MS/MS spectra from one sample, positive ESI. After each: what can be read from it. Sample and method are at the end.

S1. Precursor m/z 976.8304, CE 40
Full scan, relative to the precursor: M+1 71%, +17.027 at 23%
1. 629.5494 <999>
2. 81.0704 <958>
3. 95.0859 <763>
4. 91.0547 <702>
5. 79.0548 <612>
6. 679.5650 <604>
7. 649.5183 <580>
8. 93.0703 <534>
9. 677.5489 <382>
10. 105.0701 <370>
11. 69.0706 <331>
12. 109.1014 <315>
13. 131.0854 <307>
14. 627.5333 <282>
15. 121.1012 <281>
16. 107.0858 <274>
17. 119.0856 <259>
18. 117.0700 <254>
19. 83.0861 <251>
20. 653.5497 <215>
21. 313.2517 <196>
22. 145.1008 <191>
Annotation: Level 3: TG 60:8 | C63H106O6 | [M+NH4]+. Sum composition; the individual chains are not resolved. Eluted at 962 s.
Assigned peaks: 679.5650: C45H75O4+; 677.5489: C45H73O4+; 653.5497: C43H73O4+; 649.5183: C43H69O4+; 629.5494: C41H73O4+; 627.5333: C41H71O4+; 313.2517: C22H33O+; 145.1008: C11H13+; 131.0854: C10H11+; 121.1012: C9H13+; 119.0856: C9H11+; 117.0700: C9H9+; 109.1014: C8H13+; 107.0858: C8H11+; 105.0701: C8H9+; 95.0859: C7H11+; 93.0703: C7H9+; 91.0547: C7H7+; 83.0861: C6H11+; 81.0704: C6H9+; 79.0548: C6H7+; 69.0706: C5H9+

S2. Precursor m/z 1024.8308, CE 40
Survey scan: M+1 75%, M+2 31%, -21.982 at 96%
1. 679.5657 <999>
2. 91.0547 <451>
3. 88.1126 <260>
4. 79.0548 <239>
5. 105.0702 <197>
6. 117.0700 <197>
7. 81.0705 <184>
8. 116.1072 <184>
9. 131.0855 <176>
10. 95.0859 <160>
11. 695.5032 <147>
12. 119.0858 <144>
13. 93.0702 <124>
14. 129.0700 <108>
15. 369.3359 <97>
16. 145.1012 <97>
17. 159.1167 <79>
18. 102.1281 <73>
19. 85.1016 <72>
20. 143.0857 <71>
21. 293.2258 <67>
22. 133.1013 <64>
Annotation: Ion formula C67H110NO6+; adduct and structure open. Class: Glycerolipids. Eluted at 962 s.
Assigned peaks: 695.5032: C47H67O4+; 679.5657: C45H75O4+; 369.3359: C23H45O3+; 293.2258: C22H29+; 159.1167: C12H15+; 145.1012: C11H13+; 143.0857: C11H11+; 133.1013: C10H13+; 131.0855: C10H11+; 129.0700: C10H9+; 119.0858: C9H11+; 117.0700: C9H9+; 105.0702: C8H9+; 95.0859: C7H11+; 93.0702: C7H9+; 91.0547: C7H7+; 85.1016: C6H13+; 81.0705: C6H9+; 79.0548: C6H7+

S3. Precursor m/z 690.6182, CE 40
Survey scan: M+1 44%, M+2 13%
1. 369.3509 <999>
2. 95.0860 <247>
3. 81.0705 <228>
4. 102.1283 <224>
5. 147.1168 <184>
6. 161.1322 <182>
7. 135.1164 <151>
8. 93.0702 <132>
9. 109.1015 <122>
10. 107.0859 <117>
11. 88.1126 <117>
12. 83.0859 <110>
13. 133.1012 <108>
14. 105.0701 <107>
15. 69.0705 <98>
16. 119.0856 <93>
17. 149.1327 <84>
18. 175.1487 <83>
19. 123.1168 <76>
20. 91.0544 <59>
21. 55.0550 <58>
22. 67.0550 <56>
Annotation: Ion formula C47H80NO2+; adduct and structure open. Class: Steroids and steroid derivatives. Eluted at 964 s.
Assigned peaks: 369.3509: C27H45+; 175.1487: C13H19+; 161.1322: C12H17+; 149.1327: C11H17+; 147.1168: C11H15+; 135.1164: C10H15+; 133.1012: C10H13+; 123.1168: C9H15+; 119.0856: C9H11+; 109.1015: C8H13+; 107.0859: C8H11+; 105.0701: C8H9+; 95.0860: C7H11+; 93.0702: C7H9+; 91.0544: C7H7+; 83.0859: C6H11+; 81.0705: C6H9+; 69.0705: C5H9+; 67.0550: C5H7+; 55.0550: C4H7+

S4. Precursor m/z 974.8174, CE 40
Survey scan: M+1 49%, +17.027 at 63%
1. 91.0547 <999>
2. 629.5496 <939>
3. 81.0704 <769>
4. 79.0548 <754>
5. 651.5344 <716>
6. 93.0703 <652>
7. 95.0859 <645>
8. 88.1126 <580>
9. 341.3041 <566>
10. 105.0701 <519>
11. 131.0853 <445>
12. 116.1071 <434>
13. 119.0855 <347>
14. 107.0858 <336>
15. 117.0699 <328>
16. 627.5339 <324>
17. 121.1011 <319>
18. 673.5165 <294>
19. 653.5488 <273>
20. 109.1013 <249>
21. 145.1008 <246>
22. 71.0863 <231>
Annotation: Ion formula C63H108NO6+; adduct and structure open. Class: Glycerolipids. Eluted at 965 s.
Assigned peaks: 653.5488: C43H73O4+; 651.5344: C43H71O4+; 629.5496: C41H73O4+; 627.5339: C41H71O4+; 341.3041: C21H41O3+; 145.1008: C11H13+; 131.0853: C10H11+; 121.1011: C9H13+; 119.0855: C9H11+; 117.0699: C9H9+; 109.1013: C8H13+; 107.0858: C8H11+; 105.0701: C8H9+; 95.0859: C7H11+; 93.0703: C7H9+; 91.0547: C7H7+; 81.0704: C6H9+; 79.0548: C6H7+; 71.0863: C5H11+

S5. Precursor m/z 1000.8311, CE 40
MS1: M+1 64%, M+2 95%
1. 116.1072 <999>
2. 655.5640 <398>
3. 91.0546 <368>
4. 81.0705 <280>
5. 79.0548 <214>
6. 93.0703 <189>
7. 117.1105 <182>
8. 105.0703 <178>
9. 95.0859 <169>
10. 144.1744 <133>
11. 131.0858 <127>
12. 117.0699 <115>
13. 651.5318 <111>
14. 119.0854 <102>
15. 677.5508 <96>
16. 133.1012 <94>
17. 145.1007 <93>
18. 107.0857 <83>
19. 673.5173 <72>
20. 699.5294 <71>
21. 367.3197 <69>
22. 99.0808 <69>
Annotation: Ion formula C65H110NO6+; adduct and structure open. Class: Glycerolipids. Eluted at 966 s.
Assigned peaks: 677.5508: C45H73O4+; 673.5173: C45H69O4+; 367.3197: C23H43O3+; 145.1007: C11H13+; 133.1012: C10H13+; 131.0858: C10H11+; 119.0854: C9H11+; 117.0699: C9H9+; 107.0857: C8H11+; 105.0703: C8H9+; 99.0808: C6H11O+; 95.0859: C7H11+; 93.0703: C7H9+; 91.0546: C7H7+; 81.0705: C6H9+; 79.0548: C6H7+

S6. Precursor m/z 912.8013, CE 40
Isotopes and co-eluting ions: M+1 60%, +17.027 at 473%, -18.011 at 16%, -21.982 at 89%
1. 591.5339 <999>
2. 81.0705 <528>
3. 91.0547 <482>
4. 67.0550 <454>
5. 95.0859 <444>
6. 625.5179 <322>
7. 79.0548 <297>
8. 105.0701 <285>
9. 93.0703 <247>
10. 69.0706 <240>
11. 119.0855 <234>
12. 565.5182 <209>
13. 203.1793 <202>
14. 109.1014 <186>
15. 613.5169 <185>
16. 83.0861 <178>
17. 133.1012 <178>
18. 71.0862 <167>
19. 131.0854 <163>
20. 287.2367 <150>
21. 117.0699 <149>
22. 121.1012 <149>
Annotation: Lipid: TG 55:5 (C58H102O6, [M+NH4]+). Sum composition; the individual chains are not resolved. Eluted at 970 s.
Assigned peaks: 625.5179: C41H69O4+; 591.5339: C38H71O4+; 565.5182: C36H69O4+; 287.2367: C20H31O+; 203.1793: C15H23+; 133.1012: C10H13+; 131.0854: C10H11+; 121.1012: C9H13+; 119.0855: C9H11+; 117.0699: C9H9+; 109.1014: C8H13+; 105.0701: C8H9+; 95.0859: C7H11+; 93.0703: C7H9+; 91.0547: C7H7+; 83.0861: C6H11+; 81.0705: C6H9+; 79.0548: C6H7+; 71.0862: C5H11+; 69.0706: C5H9+; 67.0550: C5H7+

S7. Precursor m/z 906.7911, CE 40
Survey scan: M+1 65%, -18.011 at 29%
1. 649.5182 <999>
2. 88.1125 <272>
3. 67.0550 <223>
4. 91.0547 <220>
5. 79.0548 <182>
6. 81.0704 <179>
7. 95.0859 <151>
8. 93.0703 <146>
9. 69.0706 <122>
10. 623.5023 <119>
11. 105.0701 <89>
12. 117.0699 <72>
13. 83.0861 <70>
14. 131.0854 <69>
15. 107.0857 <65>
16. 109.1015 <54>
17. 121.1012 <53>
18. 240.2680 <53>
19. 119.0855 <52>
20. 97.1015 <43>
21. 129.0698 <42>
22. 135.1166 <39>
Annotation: Ion formula C59H104NO5+; adduct and structure open. Another ion of the same compound would help confirm this. Eluted at 974 s.
Assigned peaks: 649.5182: C43H69O4+; 623.5023: C41H67O4+; 240.2680: C16H34N+; 131.0854: C10H11+; 129.0698: C10H9+; 121.1012: C9H13+; 119.0855: C9H11+; 117.0699: C9H9+; 109.1015: C8H13+; 107.0857: C8H11+; 105.0701: C8H9+; 97.1015: C7H13+; 95.0859: C7H11+; 93.0703: C7H9+; 91.0547: C7H7+; 88.1125: C5H14N+; 83.0861: C6H11+; 81.0704: C6H9+; 79.0548: C6H7+; 69.0706: C5H9+; 67.0550: C5H7+

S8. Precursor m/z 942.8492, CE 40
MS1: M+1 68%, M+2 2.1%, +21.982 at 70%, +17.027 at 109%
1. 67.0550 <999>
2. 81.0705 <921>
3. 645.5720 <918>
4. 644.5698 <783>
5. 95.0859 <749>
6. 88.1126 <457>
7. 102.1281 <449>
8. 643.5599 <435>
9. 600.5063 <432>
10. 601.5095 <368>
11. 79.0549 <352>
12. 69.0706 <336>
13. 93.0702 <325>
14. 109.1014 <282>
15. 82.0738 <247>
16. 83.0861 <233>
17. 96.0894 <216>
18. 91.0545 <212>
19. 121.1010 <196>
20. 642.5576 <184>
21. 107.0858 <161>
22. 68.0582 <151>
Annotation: Ion formula C60H112NO6+; adduct and structure open. Class: Glycerolipids. Eluted at 976 s.
Assigned peaks: 645.5720: C41H75NO4+•; 642.5576: C42H74O4+•; 601.5095: C38H67NO4+•; 121.1010: C9H13+; 109.1014: C8H13+; 107.0858: C8H11+; 95.0859: C7H11+; 93.0702: C7H9+; 91.0545: C7H7+; 83.0861: C6H11+; 81.0705: C6H9+; 79.0549: C6H7+; 69.0706: C5H9+; 67.0550: C5H7+

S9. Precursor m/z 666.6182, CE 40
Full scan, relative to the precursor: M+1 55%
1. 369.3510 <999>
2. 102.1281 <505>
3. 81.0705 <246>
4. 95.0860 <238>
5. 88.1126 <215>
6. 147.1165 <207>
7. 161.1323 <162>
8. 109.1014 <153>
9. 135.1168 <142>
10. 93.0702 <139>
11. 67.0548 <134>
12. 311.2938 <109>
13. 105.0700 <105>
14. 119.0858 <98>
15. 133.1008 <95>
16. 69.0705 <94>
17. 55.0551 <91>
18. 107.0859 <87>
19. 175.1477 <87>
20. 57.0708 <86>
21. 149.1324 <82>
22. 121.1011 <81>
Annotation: Ion formula C45H80NO2+; adduct and structure open. Class: Steroids and steroid derivatives. Eluted at 976 s.
Assigned peaks: 369.3510: C27H45+; 311.2938: C20H39O2+; 175.1477: C13H19+; 161.1323: C12H17+; 149.1324: C11H17+; 147.1165: C11H15+; 135.1168: C10H15+; 133.1008: C10H13+; 121.1011: C9H13+; 119.0858: C9H11+; 109.1014: C8H13+; 107.0859: C8H11+; 105.0700: C8H9+; 95.0860: C7H11+; 93.0702: C7H9+; 81.0705: C6H9+; 69.0705: C5H9+; 67.0548: C5H7+; 57.0708: C4H9+; 55.0551: C4H7+

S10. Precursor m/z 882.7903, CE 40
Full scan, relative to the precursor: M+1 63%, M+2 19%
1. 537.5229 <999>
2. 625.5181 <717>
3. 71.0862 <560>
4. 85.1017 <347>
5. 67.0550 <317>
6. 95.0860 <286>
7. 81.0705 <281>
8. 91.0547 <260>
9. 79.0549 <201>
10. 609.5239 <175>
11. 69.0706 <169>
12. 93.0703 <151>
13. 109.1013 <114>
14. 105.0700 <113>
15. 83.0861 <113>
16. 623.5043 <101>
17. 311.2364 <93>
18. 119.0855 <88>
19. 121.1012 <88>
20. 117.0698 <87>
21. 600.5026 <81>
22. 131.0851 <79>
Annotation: Ion formula probably C57H104NO5+. Eluted at 980 s.
Assigned peaks: 625.5181: C41H69O4+; 609.5239: C41H69O3+; 600.5026: C38H66NO4+; 537.5229: C35H69O3+; 311.2364: C22H31O+; 131.0851: C10H11+; 121.1012: C9H13+; 119.0855: C9H11+; 117.0698: C9H9+; 109.1013: C8H13+; 105.0700: C8H9+; 95.0860: C7H11+; 93.0703: C7H9+; 91.0547: C7H7+; 85.1017: C6H13+; 83.0861: C6H11+; 81.0705: C6H9+; 79.0549: C6H7+; 71.0862: C5H11+; 69.0706: C5H9+; 67.0550: C5H7+

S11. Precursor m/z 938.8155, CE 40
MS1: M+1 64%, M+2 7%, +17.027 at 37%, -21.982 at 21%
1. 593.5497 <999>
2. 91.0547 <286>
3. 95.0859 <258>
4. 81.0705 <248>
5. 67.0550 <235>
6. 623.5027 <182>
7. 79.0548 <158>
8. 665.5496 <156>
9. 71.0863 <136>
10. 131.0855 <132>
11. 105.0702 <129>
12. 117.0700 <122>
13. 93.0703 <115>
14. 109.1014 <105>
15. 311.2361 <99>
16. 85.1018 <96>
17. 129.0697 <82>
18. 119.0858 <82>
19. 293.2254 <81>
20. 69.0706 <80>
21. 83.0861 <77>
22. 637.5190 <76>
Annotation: Ion formula C58H109NNaO6+; adduct and structure open. Another ion of the same compound would help confirm this. Eluted at 980 s.
Assigned peaks: 665.5496: C42H74NaO4+; 637.5190: C40H70NaO4+; 623.5027: C39H68NaO4+; 131.0855: C10H11+; 129.0697: C10H9+; 119.0858: C9H11+; 117.0700: C9H9+; 109.1014: C8H13+; 105.0702: C8H9+; 95.0859: C7H11+; 93.0703: C7H9+; 91.0547: C7H7+; 85.1018: C6H13+; 83.0861: C6H11+; 81.0705: C6H9+; 79.0548: C6H7+; 71.0863: C5H11+; 69.0706: C5H9+; 67.0550: C5H7+

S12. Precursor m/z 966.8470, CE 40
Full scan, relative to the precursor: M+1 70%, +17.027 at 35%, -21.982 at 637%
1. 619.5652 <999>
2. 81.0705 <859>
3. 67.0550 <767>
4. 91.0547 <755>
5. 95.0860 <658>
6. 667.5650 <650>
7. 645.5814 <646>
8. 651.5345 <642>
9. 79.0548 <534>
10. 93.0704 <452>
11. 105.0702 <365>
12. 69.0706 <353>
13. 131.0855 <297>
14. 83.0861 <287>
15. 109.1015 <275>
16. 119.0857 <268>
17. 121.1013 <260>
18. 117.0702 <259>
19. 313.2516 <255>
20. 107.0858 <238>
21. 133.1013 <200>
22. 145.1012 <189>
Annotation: Likely formula C62H108O6 ([M+NH4]+, ion C62H112NO6+). Class: Glycerolipids. Eluted at 986 s.
Assigned peaks: 667.5650: C44H75O4+; 651.5345: C43H71O4+; 645.5814: C42H77O4+; 619.5652: C40H75O4+; 145.1012: C11H13+; 133.1013: C10H13+; 131.0855: C10H11+; 121.1013: C9H13+; 119.0857: C9H11+; 117.0702: C9H9+; 109.1015: C8H13+; 107.0858: C8H11+; 105.0702: C8H9+; 95.0860: C7H11+; 93.0704: C7H9+; 91.0547: C7H7+; 83.0861: C6H11+; 81.0705: C6H9+; 79.0548: C6H7+; 69.0706: C5H9+; 67.0550: C5H7+

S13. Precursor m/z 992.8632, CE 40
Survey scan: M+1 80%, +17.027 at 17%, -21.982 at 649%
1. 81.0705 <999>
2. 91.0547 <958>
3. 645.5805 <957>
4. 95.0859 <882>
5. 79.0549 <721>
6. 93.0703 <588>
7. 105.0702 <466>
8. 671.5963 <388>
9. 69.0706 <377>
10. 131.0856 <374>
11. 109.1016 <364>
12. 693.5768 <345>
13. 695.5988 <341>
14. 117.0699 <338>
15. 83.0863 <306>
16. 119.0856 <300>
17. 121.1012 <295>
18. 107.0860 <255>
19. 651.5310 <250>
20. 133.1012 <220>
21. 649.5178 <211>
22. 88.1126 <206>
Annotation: Ion formula C64H114NO6+; adduct and structure open. Class: Glycerolipids. Eluted at 986 s.
Assigned peaks: 695.5988: C46H79O4+; 671.5963: C44H79O4+; 649.5178: C43H69O4+; 645.5805: C42H77O4+; 133.1012: C10H13+; 131.0856: C10H11+; 121.1012: C9H13+; 119.0856: C9H11+; 117.0699: C9H9+; 109.1016: C8H13+; 107.0860: C8H11+; 105.0702: C8H9+; 95.0859: C7H11+; 93.0703: C7H9+; 91.0547: C7H7+; 83.0863: C6H11+; 81.0705: C6H9+; 79.0549: C6H7+; 69.0706: C5H9+

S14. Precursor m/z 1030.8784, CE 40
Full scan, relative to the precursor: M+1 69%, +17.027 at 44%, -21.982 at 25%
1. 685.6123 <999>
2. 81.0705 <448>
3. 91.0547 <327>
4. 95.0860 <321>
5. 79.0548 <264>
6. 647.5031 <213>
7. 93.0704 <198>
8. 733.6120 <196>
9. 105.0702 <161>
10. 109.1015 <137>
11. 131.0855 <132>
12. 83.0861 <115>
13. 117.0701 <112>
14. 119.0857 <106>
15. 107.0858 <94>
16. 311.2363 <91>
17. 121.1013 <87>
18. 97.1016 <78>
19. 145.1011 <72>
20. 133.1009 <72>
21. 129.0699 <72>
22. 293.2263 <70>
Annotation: Ion formula probably C67H116NO6+. Eluted at 988 s.
Assigned peaks: 733.6120: C49H81O4+; 685.6123: C45H81O4+; 647.5031: C43H67O4+; 311.2363: C22H31O+; 293.2263: C22H29+; 145.1011: C11H13+; 133.1009: C10H13+; 131.0855: C10H11+; 129.0699: C10H9+; 121.1013: C9H13+; 119.0857: C9H11+; 117.0701: C9H9+; 109.1015: C8H13+; 107.0858: C8H11+; 105.0702: C8H9+; 97.1016: C7H13+; 95.0860: C7H11+; 93.0704: C7H9+; 91.0547: C7H7+; 83.0861: C6H11+; 81.0705: C6H9+; 79.0548: C6H7+

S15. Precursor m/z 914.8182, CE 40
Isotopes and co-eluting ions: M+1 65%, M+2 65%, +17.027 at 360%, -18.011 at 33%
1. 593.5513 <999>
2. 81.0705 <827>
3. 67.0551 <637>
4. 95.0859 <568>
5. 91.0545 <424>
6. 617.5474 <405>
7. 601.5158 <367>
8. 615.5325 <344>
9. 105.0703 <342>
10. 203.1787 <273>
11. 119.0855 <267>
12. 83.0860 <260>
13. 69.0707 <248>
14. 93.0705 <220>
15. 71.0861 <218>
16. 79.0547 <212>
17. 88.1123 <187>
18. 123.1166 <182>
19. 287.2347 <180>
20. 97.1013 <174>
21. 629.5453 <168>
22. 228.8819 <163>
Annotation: Ion formula C58H108NO6+; adduct and structure open. Class: Glycerolipids. Eluted at 989 s.
Assigned peaks: 593.5513: C38H73O4+; 123.1166: C9H15+; 119.0855: C9H11+; 105.0703: C8H9+; 97.1013: C7H13+; 95.0859: C7H11+; 93.0705: C7H9+; 91.0545: C7H7+; 83.0860: C6H11+; 81.0705: C6H9+; 79.0547: C6H7+; 71.0861: C5H11+; 69.0707: C5H9+; 67.0551: C5H7+

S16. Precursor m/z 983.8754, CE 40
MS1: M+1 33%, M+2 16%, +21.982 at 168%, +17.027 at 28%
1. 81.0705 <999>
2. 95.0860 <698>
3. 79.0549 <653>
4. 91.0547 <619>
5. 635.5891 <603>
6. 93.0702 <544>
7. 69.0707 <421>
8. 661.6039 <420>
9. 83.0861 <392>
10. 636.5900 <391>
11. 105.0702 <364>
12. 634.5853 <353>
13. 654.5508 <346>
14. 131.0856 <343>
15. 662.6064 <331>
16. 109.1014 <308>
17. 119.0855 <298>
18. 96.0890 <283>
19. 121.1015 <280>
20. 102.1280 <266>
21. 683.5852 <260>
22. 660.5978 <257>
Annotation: Ion formula C62H115N2O6+; adduct and structure open. Another ion of the same compound would help confirm this. Eluted at 993 s.
Assigned peaks: 683.5852: C44H77NO4+•; 662.6064: C42H80NO4+; 661.6039: C42H79NO4+•; 660.5978: C42H78NO4+; 654.5508: C42H72NO4+; 636.5900: C44H76O2+•; 635.5891: C43H75N2O+; 634.5853: C43H74N2O+•; 131.0856: C10H11+; 121.1015: C9H13+; 119.0855: C9H11+; 109.1014: C8H13+; 105.0702: C8H9+; 102.1280: C6H16N+; 95.0860: C7H11+; 93.0702: C7H9+; 91.0547: C7H7+; 83.0861: C6H11+; 81.0705: C6H9+; 79.0549: C6H7+; 69.0707: C5H9+

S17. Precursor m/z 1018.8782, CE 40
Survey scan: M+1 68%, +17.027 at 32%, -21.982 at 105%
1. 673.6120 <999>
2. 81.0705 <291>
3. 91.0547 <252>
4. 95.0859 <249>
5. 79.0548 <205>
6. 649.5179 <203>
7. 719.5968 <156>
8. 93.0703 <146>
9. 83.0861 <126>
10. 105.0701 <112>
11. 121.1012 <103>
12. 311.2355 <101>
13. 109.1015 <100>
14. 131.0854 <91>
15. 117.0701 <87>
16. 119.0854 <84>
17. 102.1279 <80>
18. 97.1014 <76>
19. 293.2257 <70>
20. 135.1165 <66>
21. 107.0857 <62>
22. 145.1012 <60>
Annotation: Likely formula C66H112O6 ([M+NH4]+, ion C66H116NO6+). Class: Glycerolipids. Eluted at 995 s.
Assigned peaks: 719.5968: C48H79O4+; 673.6120: C44H81O4+; 649.5179: C43H69O4+; 293.2257: C22H29+; 145.1012: C11H13+; 135.1165: C10H15+; 131.0854: C10H11+; 121.1012: C9H13+; 119.0854: C9H11+; 117.0701: C9H9+; 109.1015: C8H13+; 107.0857: C8H11+; 105.0701: C8H9+; 97.1014: C7H13+; 95.0859: C7H11+; 93.0703: C7H9+; 91.0547: C7H7+; 83.0861: C6H11+; 81.0705: C6H9+; 79.0548: C6H7+

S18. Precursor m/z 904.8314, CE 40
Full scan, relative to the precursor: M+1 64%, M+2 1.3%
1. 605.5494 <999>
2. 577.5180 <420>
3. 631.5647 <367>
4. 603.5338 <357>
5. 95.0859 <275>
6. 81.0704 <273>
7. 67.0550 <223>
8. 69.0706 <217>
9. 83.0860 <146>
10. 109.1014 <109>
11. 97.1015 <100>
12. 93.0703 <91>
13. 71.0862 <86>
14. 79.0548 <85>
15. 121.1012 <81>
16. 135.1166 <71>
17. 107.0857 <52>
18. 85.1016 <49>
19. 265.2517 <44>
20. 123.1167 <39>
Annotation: [M+NH4]+ of TG 54:2, C57H106O6 (rule-based lipid annotation). Eluted at 996 s.
Assigned peaks: 631.5647: C41H75O4+; 605.5494: C39H73O4+; 603.5338: C39H71O4+; 577.5180: C37H69O4+; 135.1166: C10H15+; 121.1012: C9H13+; 109.1014: C8H13+; 107.0857: C8H11+; 97.1015: C7H13+; 95.0859: C7H11+; 93.0703: C7H9+; 85.1016: C6H13+; 83.0860: C6H11+; 81.0704: C6H9+; 79.0548: C6H7+; 71.0862: C5H11+; 69.0706: C5H9+; 67.0550: C5H7+

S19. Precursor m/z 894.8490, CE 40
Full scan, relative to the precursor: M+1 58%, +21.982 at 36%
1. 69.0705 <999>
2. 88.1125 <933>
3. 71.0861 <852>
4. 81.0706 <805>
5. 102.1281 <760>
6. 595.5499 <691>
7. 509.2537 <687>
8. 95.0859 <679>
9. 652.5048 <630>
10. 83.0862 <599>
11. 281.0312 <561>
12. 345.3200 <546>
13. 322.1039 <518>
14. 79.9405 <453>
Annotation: Ion formula C56H112NO6+; adduct and structure open. Class: Glycerolipids. Eluted at 1000 s.
Assigned peaks: 95.0859: C7H11+; 83.0862: C6H11+; 81.0706: C6H9+; 71.0861: C5H11+; 69.0705: C5H9+

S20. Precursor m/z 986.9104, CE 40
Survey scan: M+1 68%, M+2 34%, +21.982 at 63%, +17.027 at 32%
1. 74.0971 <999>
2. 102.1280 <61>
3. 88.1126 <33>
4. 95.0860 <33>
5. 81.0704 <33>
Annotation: Ion formula C63H120NO6+; adduct and structure open. Class: Glycerolipids. Eluted at 1001 s.

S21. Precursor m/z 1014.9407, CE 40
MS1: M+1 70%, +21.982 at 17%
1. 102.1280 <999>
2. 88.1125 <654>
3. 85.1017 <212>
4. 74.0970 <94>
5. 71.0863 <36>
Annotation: Ion formula C65H124NO6+; adduct and structure open. Class: Glycerolipids. Eluted at 1002 s.
Assigned peaks: 85.1017: C6H13+

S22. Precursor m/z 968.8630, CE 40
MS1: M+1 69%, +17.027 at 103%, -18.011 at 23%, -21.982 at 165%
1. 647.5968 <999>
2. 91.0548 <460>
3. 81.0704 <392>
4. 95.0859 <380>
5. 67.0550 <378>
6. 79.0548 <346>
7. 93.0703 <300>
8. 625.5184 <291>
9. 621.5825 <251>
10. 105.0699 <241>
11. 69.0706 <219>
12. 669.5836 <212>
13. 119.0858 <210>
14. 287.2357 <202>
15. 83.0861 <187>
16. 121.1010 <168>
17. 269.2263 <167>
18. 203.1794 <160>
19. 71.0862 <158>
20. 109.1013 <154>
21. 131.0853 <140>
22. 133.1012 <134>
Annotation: Likely formula C62H110O6 ([M+NH4]+, ion C62H114NO6+). Class: Glycerolipids. Eluted at 1003 s.
Assigned peaks: 669.5836: C44H77O4+; 647.5968: C42H79O4+; 625.5184: C41H69O4+; 621.5825: C40H77O4+; 269.2263: C20H29+; 203.1794: C15H23+; 133.1012: C10H13+; 131.0853: C10H11+; 121.1010: C9H13+; 119.0858: C9H11+; 109.1013: C8H13+; 105.0699: C8H9+; 95.0859: C7H11+; 93.0703: C7H9+; 91.0548: C7H7+; 83.0861: C6H11+; 81.0704: C6H9+; 79.0548: C6H7+; 71.0862: C5H11+; 69.0706: C5H9+; 67.0550: C5H7+

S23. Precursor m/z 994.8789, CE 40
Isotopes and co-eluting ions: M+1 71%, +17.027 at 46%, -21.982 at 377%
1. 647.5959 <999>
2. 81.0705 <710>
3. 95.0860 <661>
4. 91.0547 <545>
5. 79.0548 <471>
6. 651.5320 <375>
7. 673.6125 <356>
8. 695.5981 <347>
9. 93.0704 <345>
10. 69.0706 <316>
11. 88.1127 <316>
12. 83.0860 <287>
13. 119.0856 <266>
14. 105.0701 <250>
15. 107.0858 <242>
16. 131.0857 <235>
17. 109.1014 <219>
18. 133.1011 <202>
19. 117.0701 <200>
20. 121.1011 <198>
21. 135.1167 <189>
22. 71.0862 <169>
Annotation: Ion formula C64H116NO6+; adduct and structure open. Class: Glycerolipids. Eluted at 1003 s.
Assigned peaks: 695.5981: C46H79O4+; 673.6125: C44H81O4+; 647.5959: C42H79O4+; 135.1167: C10H15+; 133.1011: C10H13+; 131.0857: C10H11+; 121.1011: C9H13+; 119.0856: C9H11+; 117.0701: C9H9+; 109.1014: C8H13+; 107.0858: C8H11+; 105.0701: C8H9+; 95.0860: C7H11+; 93.0704: C7H9+; 91.0547: C7H7+; 83.0860: C6H11+; 81.0705: C6H9+; 79.0548: C6H7+; 71.0862: C5H11+; 69.0706: C5H9+

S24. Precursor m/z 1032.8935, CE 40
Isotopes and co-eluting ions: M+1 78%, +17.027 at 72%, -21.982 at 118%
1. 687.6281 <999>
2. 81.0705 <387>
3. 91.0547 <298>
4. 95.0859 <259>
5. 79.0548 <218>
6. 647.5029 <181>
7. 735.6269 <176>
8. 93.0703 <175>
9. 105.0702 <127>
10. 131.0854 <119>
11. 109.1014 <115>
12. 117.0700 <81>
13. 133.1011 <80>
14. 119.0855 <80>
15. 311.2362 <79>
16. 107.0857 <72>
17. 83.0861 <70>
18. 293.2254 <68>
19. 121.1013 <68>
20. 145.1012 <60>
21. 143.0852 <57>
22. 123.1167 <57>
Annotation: Ion formula probably C67H118NO6+. Eluted at 1005 s.
Assigned peaks: 735.6269: C49H83O4+; 687.6281: C45H83O4+; 647.5029: C43H67O4+; 311.2362: C22H31O+; 145.1012: C11H13+; 143.0852: C11H11+; 133.1011: C10H13+; 131.0854: C10H11+; 123.1167: C9H15+; 121.1013: C9H13+; 119.0855: C9H11+; 117.0700: C9H9+; 109.1014: C8H13+; 107.0857: C8H11+; 105.0702: C8H9+; 95.0859: C7H11+; 93.0703: C7H9+; 91.0547: C7H7+; 83.0861: C6H11+; 81.0705: C6H9+; 79.0548: C6H7+

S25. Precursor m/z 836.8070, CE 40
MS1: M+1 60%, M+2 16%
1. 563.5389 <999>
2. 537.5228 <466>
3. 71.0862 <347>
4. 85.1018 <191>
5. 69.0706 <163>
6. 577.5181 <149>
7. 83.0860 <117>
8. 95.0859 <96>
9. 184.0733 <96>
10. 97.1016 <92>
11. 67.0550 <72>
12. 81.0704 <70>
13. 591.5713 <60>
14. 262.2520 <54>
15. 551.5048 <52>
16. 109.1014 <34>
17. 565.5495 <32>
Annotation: Likely formula C53H102O5 ([M+NH4]+, ion C53H106NO5+). Class: Glycerolipids. Eluted at 1007 s.
Assigned peaks: 591.5713: C39H75O3+; 563.5389: C37H71O3+; 551.5048: C35H67O4+; 537.5228: C35H69O3+; 97.1016: C7H13+; 95.0859: C7H11+; 85.1018: C6H13+; 83.0860: C6H11+; 81.0704: C6H9+; 71.0862: C5H11+; 69.0706: C5H9+; 67.0550: C5H7+

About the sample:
Source: Mus musculus
Acquired on: Thermo Q Exactive Plus Orbitrap
Study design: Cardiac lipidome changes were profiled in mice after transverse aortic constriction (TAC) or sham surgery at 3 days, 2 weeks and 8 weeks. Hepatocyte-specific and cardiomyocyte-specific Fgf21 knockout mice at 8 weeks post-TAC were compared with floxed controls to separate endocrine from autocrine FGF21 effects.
Method: positive ion mode, reversed phase C18
Material: heart
Time: 3 days post-surgery
Treatment: transverse aortic constriction
Genotype: Fgf21 floxed control (wild type)
Study: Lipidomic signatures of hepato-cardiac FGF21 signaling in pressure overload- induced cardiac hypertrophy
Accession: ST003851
